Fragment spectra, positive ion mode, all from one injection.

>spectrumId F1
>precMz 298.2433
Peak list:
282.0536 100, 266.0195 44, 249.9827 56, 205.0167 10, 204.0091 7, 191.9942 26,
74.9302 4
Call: Not annotated. Retention 23.9 min.

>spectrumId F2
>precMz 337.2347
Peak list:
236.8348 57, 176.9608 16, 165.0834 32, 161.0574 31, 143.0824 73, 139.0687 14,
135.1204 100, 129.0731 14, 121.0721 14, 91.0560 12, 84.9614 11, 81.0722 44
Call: No annotation. Retention 24.2 min.

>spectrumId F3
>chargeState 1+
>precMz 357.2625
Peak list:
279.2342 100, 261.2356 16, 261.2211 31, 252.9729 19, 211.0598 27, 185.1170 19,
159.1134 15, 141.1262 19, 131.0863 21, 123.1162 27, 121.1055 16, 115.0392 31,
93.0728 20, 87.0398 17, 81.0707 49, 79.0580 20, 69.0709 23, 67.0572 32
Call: Composition C20H37O5+; not identified further. Estimated probability 0.96. Retention 24.3 min.
Fragment ions: 279.2342: C18H31O2+; 261.2211: C18H29O+; 185.1170: C10H17O3+; 131.0863: C10H11+; 123.1162: C9H15+; 115.0392: C5H7O3+; 81.0707: C6H9+; 69.0709: C5H9+

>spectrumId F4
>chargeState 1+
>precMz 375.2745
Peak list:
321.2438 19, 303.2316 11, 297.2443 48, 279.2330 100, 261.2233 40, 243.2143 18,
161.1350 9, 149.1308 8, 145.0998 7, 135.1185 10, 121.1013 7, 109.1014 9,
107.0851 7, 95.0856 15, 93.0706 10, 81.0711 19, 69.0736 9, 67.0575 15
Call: C20H39O6+; most likely C20H38O6 as [M+H]+. No structure assigned. Class: Fatty Acyls. Estimated probability 0.98. Retention 25.0 min.
Fragment ions: 321.2438: C20H33O3+; 303.2316: C20H31O2+; 297.2443: C18H33O3+; 279.2330: C18H31O2+; 261.2233: C18H29O+; 121.1013: C9H13+; 109.1014: C8H13+; 107.0851: C8H11+; 95.0856: C7H11+; 93.0706: C7H9+; 81.0711: C6H9+

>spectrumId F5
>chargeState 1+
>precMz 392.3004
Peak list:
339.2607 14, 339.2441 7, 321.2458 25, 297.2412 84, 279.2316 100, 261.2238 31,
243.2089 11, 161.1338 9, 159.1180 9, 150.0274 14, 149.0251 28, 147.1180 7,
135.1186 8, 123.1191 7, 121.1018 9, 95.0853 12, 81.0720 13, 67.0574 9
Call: C20H42NO6+; most likely C20H38O6 as [M+NH4]+. No structure assigned. Estimated probability 0.97. Retention 25.0 min.
Fragment ions: 297.2412: C18H33O3+; 279.2316: C18H31O2+; 161.1338: C12H17+; 159.1180: C12H15+; 147.1180: C11H15+; 121.1018: C9H13+; 95.0853: C7H11+

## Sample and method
Source given for the study: vinegar
Acquired on: Agilent 5977B,  TripleTOF5600
Material: commercial vinegar
Dataset: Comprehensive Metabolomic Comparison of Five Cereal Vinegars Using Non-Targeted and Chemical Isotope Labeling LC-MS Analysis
Keywords: GC-MS, LC-MS
MassIVE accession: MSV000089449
